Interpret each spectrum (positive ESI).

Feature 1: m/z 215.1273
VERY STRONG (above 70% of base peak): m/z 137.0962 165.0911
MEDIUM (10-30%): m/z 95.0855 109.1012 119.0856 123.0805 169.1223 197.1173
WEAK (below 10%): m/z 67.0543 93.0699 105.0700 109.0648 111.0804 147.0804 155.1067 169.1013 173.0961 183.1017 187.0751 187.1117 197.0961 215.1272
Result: Fragments: 197.1173 C11H17O3+, 165.0911 C10H13O2+, 137.0962 C9H13O+. Likely formula C11H18O4 ([M+H]+, ion C11H19O4+). (p = 0.98). Retention 9.1 min.

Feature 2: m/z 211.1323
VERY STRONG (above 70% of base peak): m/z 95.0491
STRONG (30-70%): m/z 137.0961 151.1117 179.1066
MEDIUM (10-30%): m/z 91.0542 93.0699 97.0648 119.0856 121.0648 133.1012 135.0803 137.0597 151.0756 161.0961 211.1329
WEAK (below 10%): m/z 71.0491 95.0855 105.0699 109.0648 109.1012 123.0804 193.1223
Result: Main product ions: 137.0961 C9H13O+, 95.0491 C6H7O+. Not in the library, but it fragments like Methyl jasmonate (CCC=CCC1C(=O)CCC1CC(=O)OC) offset by -14.0157 = -CH2. Likely C12H18O3, observed as [M+H]+. Most simply one CH2 fewer (demethylated form or lower homolog), position undetermined. The scaffold is a hypothesis. Retention 9.1 min.

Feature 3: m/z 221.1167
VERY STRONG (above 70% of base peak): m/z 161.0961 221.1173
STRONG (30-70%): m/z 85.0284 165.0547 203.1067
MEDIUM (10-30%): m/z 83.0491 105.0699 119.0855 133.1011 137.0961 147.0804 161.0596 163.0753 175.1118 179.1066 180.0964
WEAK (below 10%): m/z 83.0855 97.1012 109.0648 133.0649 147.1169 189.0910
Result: Fragment formulas: 203.1067 C13H15O2+, 161.0961 C11H13O+. Ion formula C13H17O3+; adduct and structure open. (p = 1.00). Retention 9.2 min.

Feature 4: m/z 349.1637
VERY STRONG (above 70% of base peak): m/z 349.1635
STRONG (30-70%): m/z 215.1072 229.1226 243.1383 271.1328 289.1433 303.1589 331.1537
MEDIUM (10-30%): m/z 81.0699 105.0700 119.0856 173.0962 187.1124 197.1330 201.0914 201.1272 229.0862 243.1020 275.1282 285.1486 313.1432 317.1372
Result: Fragments: 331.1537 C19H23O5+, 303.1589 C18H23O4+, 271.1328 C17H19O3+, 243.1383 C16H19O2+. Ion formula C19H25O6+; adduct and structure open. (p = 1.00). Retention 9.2 min.

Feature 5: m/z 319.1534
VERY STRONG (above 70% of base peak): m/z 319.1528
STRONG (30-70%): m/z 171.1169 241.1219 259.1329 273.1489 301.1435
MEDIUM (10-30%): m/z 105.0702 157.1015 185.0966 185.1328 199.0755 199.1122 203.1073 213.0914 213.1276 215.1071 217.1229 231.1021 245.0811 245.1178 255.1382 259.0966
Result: Assigned ions: 301.1435 C18H21O4+, 273.1489 C17H21O3+, 259.1329 C16H19O3+, 241.1219 C16H17O2+. Ion formula C18H23O5+; adduct and structure open. (p = 1.00). Retention 9.2 min.

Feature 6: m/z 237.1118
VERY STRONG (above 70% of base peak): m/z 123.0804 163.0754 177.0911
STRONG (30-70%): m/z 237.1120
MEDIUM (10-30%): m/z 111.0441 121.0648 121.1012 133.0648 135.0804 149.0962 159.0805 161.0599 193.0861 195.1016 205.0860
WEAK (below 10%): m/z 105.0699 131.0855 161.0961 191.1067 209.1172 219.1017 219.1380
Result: Ion formula C13H17O4+; adduct and structure open. (p = 1.00). Retention 9.2 min.

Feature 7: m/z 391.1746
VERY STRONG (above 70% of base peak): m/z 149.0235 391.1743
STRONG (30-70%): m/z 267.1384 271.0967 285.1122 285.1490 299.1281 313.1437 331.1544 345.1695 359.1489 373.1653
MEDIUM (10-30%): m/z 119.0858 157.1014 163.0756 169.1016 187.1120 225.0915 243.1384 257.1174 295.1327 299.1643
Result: Peaks explained: 373.1653 C21H25O6+, 331.1544 C19H23O5+, 313.1437 C19H21O4+, 149.0235 C8H5O3+. Likely formula C21H26O7 ([M+H]+, ion C21H27O7+). (p = 0.85). Retention 9.3 min.
Structure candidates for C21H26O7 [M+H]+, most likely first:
Salvinorin B, COC(=O)C1CC(O)C(=O)C2C1(C)CCC1C(=O)OC(c3ccoc3)CC12C: 0.49
COC1C(=O)C=C(C)C2CC3OC(=O)CC4C(C)C(=O)C5(O)OCC34C5C21C: 0.03
something else: 0.48

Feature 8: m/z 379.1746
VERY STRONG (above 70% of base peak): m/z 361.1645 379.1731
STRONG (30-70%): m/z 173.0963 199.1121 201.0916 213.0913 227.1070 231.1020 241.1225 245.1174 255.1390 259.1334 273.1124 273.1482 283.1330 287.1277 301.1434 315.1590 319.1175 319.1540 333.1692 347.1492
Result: Fragment formulas: 361.1645 C20H25O6+, 227.1070 C15H15O2+. Likely formula C20H26O7 ([M+H]+, ion C20H27O7+). (p = 0.95). Retention 9.3 min.

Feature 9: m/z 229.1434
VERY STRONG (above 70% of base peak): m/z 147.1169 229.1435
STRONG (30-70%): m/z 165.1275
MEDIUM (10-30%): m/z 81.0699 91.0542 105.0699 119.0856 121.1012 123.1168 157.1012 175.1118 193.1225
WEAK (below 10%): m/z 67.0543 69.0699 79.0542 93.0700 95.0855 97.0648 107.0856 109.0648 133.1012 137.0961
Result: Fragment formulas: 165.1275 C11H17O+, 147.1169 C11H15+, 81.0699 C6H9+. Tentative: FA 12:2;O2 (C12H20O4, [M+H]+). The places of the oxygens and of any double bond are not determined. Retention 9.3 min.

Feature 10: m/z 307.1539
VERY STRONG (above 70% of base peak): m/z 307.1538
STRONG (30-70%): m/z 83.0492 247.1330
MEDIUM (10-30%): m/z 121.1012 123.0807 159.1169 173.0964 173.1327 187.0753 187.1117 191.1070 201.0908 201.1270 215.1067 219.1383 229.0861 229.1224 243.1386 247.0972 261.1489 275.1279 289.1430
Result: Fragments: 289.1430 C17H21O4+, 247.1330 C15H19O3+, 229.1224 C15H17O2+, 215.1067 C14H15O2+, 187.1117 C13H15O+, 83.0492 C5H7O+. Ion formula C17H23O5+; adduct and structure open. (p = 1.00). Retention 9.3 min.

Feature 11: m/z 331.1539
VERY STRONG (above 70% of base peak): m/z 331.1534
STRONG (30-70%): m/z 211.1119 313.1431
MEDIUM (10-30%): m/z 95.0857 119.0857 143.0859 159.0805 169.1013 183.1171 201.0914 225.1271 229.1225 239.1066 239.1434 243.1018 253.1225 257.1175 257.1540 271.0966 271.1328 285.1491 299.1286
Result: Assigned ions: 313.1431 C19H21O4+, 285.1491 C18H21O3+, 271.1328 C17H19O3+, 211.1119 C15H15O+. Ion formula C19H23O5+; adduct and structure open. May be an in-source fragment. (p = 1.00). Retention 9.4 min.

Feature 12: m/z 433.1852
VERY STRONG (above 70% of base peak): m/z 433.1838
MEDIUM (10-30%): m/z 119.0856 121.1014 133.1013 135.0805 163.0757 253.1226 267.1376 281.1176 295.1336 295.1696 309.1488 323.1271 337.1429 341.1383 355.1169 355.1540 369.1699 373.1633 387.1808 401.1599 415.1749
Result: Peaks explained: 415.1749 C23H27O7+, 387.1808 C22H27O6+, 295.1336 C19H19O3+, 253.1226 C17H17O2+. Likely formula C23H28O8 ([M+H]+, ion C23H29O8+). (p = 0.72). Retention 9.4 min.
Structure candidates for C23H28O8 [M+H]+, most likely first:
Salvinorin A, COC(=O)C1CC(OC(C)=O)C(=O)C2C1(C)CCC1C(=O)OC(c3ccoc3)CC12C: 0.45
sethukarailide, C=C(C)C1CCC2(O)C(=O)OC(CC(C)=Cc3cc(C(=O)OC)c(o3)C1)C2OC(C)=O: 0.03
something else: 0.52

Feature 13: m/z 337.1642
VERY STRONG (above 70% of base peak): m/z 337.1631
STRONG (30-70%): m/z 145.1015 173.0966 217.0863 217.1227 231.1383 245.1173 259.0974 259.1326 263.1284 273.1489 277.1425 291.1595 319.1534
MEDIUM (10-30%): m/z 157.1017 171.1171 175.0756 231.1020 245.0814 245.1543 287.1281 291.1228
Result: Fragment formulas: 319.1534 C18H23O5+, 259.1326 C16H19O3+, 217.0863 C13H13O3+. Likely formula C18H24O6 ([M+H]+, ion C18H25O6+). (p = 0.85). Retention 9.4 min.
Structure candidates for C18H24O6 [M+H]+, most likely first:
COC(=O)C12CC3(C)CC(C=C(C)C(=O)O)(CC(C(=O)O)(C3)C1)C2: 0.06
CCCC1C2=C(CCC3=C(CC1CC)C(=O)OC3O)C(O)OC2=O: 0.06
something else: 0.88

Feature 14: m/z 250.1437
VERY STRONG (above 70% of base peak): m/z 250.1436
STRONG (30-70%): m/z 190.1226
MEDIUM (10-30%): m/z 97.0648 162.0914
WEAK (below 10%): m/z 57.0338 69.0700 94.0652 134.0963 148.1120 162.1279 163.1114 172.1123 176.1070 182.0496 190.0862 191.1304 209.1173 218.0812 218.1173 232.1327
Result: Fragments: 190.1226 C12H16NO+, 97.0648 C6H9O+. Ion formula C14H20NO3+; adduct and structure open. (p = 1.00). Retention 9.4 min.

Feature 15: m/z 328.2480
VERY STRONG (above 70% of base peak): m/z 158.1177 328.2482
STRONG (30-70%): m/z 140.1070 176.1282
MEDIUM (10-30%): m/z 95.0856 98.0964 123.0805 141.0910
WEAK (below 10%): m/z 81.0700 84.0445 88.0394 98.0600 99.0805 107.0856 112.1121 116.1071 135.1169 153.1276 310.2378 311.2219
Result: Assigned ions: 176.1282 C8H18NO3+, 158.1177 C8H16NO2+, 140.1070 C8H14NO+. C18H33NO4, [M+H]+: CC1CCCCCCCC(=O)NC(CC(C)C)C(O)CC(=O)O1 or an isomer (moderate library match). Retention 9.4 min.

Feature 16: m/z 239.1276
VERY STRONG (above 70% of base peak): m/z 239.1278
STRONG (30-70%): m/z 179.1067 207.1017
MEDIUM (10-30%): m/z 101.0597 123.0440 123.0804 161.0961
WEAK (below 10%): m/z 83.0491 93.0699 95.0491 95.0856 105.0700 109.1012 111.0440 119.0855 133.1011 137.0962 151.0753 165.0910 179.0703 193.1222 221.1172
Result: Main product ions: 207.1017 C12H15O3+, 179.1067 C11H15O2+, 123.0440 C7H7O2+. Level 3: related to the [M+H]+ ion of Methyl jasmonate, CCC=CCC1C(=O)CCC1CC(=O)OC, with +O -H2 (+13.9793 Da). That gives C13H18O4 ([M+H]+). The formula is firmer than the structure. Retention 9.4 min.

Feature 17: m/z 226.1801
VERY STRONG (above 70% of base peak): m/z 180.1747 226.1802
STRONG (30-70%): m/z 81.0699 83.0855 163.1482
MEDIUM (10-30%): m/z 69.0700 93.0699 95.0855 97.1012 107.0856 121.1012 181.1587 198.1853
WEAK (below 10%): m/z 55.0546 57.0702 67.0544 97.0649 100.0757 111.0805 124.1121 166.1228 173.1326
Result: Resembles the [M+H-H2O]+ spectrum of FA 13:1;O2 (m/z 227.1642); the precursor differs by +HN -O. That gives C13H24NO2+. Most simply O replaced by NH (such as acid to amide), position undetermined. The formula is firmer than the structure. Retention 9.5 min.

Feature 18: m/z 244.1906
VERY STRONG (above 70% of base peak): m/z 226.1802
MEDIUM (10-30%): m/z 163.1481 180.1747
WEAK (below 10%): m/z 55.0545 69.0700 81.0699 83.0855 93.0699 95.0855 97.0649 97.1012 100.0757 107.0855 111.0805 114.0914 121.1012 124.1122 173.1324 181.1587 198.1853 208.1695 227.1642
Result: Fragment formulas: 226.1802 C13H24NO2+, 180.1747 C12H22N+, 163.1481 C12H19+, 95.0855 C7H11+, 83.0855 C6H11+, 81.0699 C6H9+. Likely formula C13H25NO3 ([M+H]+, ion C13H26NO3+). (p = 0.99). Retention 9.5 min.
Structure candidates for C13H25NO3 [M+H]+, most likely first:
13-amino-13-oxotridecanoic acid, NC(=O)CCCCCCCCCCCC(=O)O (in silico): 0.21
something else: 0.79

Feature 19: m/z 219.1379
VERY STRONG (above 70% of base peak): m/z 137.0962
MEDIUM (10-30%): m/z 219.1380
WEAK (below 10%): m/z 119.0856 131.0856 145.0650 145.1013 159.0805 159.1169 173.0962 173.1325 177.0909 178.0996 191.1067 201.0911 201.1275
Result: Assigned ions: 159.1169 C12H15+, 159.0805 C11H11O+, 145.1013 C11H13+, 137.0962 C9H13O+. Ion formula C14H19O2+; adduct and structure open. (p = 1.00). Retention 9.5 min.

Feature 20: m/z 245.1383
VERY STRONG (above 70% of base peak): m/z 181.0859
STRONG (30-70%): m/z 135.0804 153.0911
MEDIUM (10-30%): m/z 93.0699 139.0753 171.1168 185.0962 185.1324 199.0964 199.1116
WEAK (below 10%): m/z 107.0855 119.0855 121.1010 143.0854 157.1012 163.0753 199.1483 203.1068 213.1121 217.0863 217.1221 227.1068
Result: Peaks explained: 181.0859 C10H13O3+, 153.0911 C9H13O2+, 135.0804 C9H11O+. Likely formula C12H20O5 ([M+H]+, ion C12H21O5+). (p = 0.93). Retention 9.5 min.

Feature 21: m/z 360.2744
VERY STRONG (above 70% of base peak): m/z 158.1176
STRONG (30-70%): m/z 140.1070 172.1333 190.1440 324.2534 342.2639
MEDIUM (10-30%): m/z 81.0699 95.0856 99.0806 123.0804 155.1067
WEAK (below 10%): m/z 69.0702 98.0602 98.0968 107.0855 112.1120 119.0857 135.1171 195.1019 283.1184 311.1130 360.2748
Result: Fragments: 342.2639 C19H36NO4+, 158.1176 C8H16NO2+. Likely formula C19H37NO5 ([M+H]+, ion C19H38NO5+). (p = 0.98). Retention 9.6 min.

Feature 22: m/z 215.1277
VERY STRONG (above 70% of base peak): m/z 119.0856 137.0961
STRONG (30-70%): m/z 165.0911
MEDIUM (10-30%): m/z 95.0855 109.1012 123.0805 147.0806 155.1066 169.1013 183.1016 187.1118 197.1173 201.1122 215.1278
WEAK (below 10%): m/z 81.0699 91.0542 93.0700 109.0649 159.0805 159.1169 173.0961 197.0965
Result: Peaks explained: 165.0911 C10H13O2+, 137.0961 C9H13O+, 119.0856 C9H11+, 109.1012 C8H13+. Ion formula C11H19O4+; adduct and structure open. (p = 1.00). Retention 9.6 min.

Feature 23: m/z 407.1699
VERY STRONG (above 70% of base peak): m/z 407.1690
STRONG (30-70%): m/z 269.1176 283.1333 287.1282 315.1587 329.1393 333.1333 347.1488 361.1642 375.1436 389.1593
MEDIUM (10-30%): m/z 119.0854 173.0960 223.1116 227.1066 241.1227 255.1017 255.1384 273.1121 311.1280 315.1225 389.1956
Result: Assigned ions: 389.1593 C21H25O7+, 333.1333 C18H21O6+, 329.1393 C19H21O5+. Likely formula C21H26O8 ([M+H]+, ion C21H27O8+). (p = 0.83). Retention 9.6 min.
Structure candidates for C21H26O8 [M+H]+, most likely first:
Ailantinol A, COC(=O)C(C)C1CC(=O)OC2CC3C(C)=CC(=O)C(O)C3(C)C3C(=O)OCC213: 0.40
COC(=O)CC1C(C)C(=O)OC2CC3C(C)=CC(=O)C(O)C3(C)C3C(=O)OCC213: 0.15
something else: 0.45

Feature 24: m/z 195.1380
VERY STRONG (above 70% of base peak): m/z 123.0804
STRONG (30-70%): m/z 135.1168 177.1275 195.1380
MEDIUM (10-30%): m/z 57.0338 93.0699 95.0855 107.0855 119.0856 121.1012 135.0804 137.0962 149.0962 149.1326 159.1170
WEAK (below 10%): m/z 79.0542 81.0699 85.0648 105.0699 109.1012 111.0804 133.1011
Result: Peaks explained: 177.1275 C12H17O+, 135.1168 C10H15+, 135.0804 C9H11O+, 123.0804 C8H11O+, 107.0855 C8H11+, 93.0699 C7H9+. Ion formula C12H19O2+; adduct and structure open. (p = 1.00). Retention 9.6 min.

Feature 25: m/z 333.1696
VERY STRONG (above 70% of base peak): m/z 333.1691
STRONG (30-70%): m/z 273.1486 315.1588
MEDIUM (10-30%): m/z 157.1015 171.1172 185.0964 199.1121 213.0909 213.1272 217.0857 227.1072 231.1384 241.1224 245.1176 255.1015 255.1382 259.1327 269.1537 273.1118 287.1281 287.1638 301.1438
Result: Fragments: 315.1588 C19H23O4+, 287.1638 C18H23O3+, 273.1486 C17H21O3+, 273.1118 C16H17O4+. Ion formula C19H25O5+; adduct and structure open. (p = 1.00). Retention 9.7 min.

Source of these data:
Listed for the study as a whole: Synechococcus, environmental samples
Acquired on: Q Exactive
Preparation in this study: Positive mode LC-MS/MS on a Q Exactive; marine dissolved organic matter and algal extracts.
Method: positive mode MS/MS, Q Exactive
Study: DOM Interlab-LCMS 2021 - lab22
Tags: interlab study, DOM
